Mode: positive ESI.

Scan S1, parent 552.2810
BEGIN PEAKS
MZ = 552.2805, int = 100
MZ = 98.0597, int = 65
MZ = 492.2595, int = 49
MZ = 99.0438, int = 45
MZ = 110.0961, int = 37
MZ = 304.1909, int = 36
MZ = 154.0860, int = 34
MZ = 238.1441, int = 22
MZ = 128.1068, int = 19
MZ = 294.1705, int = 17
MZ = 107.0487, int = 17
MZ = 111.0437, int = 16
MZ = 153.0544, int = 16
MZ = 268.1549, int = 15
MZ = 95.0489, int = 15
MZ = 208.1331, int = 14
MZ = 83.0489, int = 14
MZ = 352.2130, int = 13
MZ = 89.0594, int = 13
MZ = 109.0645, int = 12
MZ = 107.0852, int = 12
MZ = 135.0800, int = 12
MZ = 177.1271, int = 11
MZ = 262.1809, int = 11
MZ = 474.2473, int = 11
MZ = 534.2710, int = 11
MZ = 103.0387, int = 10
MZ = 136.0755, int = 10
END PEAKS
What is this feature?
Composition C28H42NO10+; not identified further. Eluted at 6.2 min.

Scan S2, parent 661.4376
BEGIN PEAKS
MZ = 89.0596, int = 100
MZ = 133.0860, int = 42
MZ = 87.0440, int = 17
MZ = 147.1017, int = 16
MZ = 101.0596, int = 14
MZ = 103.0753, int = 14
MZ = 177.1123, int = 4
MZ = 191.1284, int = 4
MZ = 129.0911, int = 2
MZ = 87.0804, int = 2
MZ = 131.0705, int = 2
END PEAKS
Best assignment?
Composition C31H65O14+; not identified further. This ion alone may not settle the call. Eluted at 6.2 min.

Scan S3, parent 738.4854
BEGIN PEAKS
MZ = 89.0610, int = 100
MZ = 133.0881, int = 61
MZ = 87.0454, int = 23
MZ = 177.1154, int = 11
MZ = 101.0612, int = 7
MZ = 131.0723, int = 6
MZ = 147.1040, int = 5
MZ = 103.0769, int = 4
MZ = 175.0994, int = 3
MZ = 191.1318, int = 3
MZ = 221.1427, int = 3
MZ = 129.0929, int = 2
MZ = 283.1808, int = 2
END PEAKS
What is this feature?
No confident match or formula. Eluted at 6.3 min.

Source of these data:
Source: Burkholderia
Mass spectrometer: Orbitrap ID-X
Method: Orbitrap ID-X LC-MS/MS
Extract: XAD resin
Genotype: empty vector control
Title: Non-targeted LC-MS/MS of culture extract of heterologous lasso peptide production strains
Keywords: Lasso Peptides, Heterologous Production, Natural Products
